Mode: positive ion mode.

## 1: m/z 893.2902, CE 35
	350.094; 48 (C24H14O3+•)
	380.045; 28
	425.253; 78 (C23H37O7+)
	516.038; 100 (C19H16O17+•)
	630.320; 24
	671.951; 28
	731.227; 28 (C28H43O22+)
	731.889; 20
	828.344; 62
	876.489; 92
Annotation: C38H53O24+; most likely C19H26O12 as [2M+H]+. No structure assigned. This ion alone may not settle the call. (p = 0.92). It comes off at 34.9 min.

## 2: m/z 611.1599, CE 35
	287.084; 25
	449.057; 100 (C16H17O15+)
Annotation: Composition C27H31O16+; not identified further. (p = 0.99). It comes off at 36.5 min.

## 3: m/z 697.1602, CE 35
	287.054; 100 (C15H11O6+)
	329.150; 6
	449.046; 52
	517.085; 6 (C20H21O16+)
	535.073; 18 (C23H19O15+)
Annotation: Composition C30H33O19+; not identified further. (p = 0.94). It comes off at 38.2 min.
Chance of each structure for C30H33O19 [M]+: Cyanidin 3-O-(6''-malonyl-3''-glucosyl-glucoside), O=C(O)CC(=O)OCC1OC(Oc2cc3c(O)cc(O)cc3[o+]c2-c2ccc(O)c(O)c2)C(O)C(OC2OC(CO)C(O)C(O)C2O)C1O, p=13%; Cyanidin 3-(6''-malonylglucoside)-5-glucoside, O=C(O)CC(=O)OCC1OC(Oc2cc3c(OC4OC(CO)C(O)C(O)C4O)cc(O)cc3[o+]c2-c2ccc(O)c(O)c2)C(O)C(O)C1O, p=6%; O=C(O)CC(=O)OCC1OC(Oc2cc3c(O)cc(O)cc3[o+]c2-c2ccc(O)c(OC3OC(CO)C(O)C(O)C3O)c2)C(O)C(O)C1O, p=6%; something else, p=75%

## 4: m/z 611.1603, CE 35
	287.061; 100 (C8H15O11+)
	431.142; 4
	449.008; 32
Annotation: Composition C27H31O16+; not identified further. (p = 1.00). It comes off at 42.0 min.
Chance of each structure for C27H30O16 [M+H]+: Cyanidin-3,5-di-O-glucoside, [O-]c1cc(-c2[o+]c3cc(O)cc(OC4OC(CO)C(O)C(O)C4O)c3cc2OC2OC(CO)C(O)C(O)C2O)ccc1O, p=26%; Cyanidin-3-O-sophoroside, [O-]c1cc(-c2[o+]c3cc(O)cc(O)c3cc2OC2OC(CO)C(O)C(O)C2OC2OC(CO)C(O)C(O)C2O)ccc1O, p=6%; Luteolin-7,3'-di-O-glucoside, O=c1cc(-c2ccc(O)c(OC3OC(CO)C(O)C(O)C3O)c2)oc2cc(OC3OC(CO)C(O)C(O)C3O)cc(O)c12, p=4%; something else, p=64%

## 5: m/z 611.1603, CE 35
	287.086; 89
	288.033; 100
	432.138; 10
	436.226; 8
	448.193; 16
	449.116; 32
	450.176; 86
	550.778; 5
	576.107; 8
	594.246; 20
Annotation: Composition C27H31O16+; not identified further. (p = 0.98). It comes off at 42.1 min.
Chance of each structure for C27H30O16 [M+H]+: Cyanidin-3,5-di-O-glucoside, [O-]c1cc(-c2[o+]c3cc(O)cc(OC4OC(CO)C(O)C(O)C4O)c3cc2OC2OC(CO)C(O)C(O)C2O)ccc1O, p=19%; something else, p=81%

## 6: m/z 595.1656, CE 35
	301.106; 100 (C17H17O5+)
	463.059; 40
Annotation: Composition C27H31O15+; not identified further. (p = 0.99). It comes off at 47.6 min.

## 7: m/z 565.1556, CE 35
	271.061; 100 (C15H11O5+)
	317.116; 11 (C21H17O3+)
	403.150; 4
	433.160; 42
	547.152; 5
Annotation: Composition C26H29O14+; not identified further. (p = 0.98). It comes off at 53.4 min.
Chance of each structure: Apiin, O=c1cc(-c2ccc(O)cc2)oc2cc(OC3OC(CO)C(O)C(O)C3OC3OCC(O)(CO)C3O)cc(O)c12 as [M+H]+, p=30%; Pelargonidin 3-lathyroside, OCC1OC(Oc2cc3c(O)cc(O)cc3[o+]c2-c2ccc(O)cc2)C(OC2OCC(O)C(O)C2O)C(O)C1O as [M]+, p=5%; something else, p=65%

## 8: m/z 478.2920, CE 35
	263.211; 5
	337.275; 84 (C21H37O3+)
	417.200; 5
	460.201; 100
Annotation: lysophosphatidylethanolamine; LPE 18:2; C23H44NO7P; [M+H]+. It comes off at 79.9 min.

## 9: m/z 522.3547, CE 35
	184.079; 26
	337.351; 5
	504.344; 100 (C26H51NO6P+ loss of H2O)
Annotation: Composition C26H53NO7P+; not identified further. (p = 0.92). It comes off at 90.5 min.

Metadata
Listed for the study as a whole: Petroselinum crispum, blank sample
MS platform: LTQ-FT (Thermo Fisher Scientific)
Sample: tissue: shoot; organism: Petroselinum crispum; treatment: greenhouse grown, 34S labeled
Study: LC-MS analysis of parsley
Accession: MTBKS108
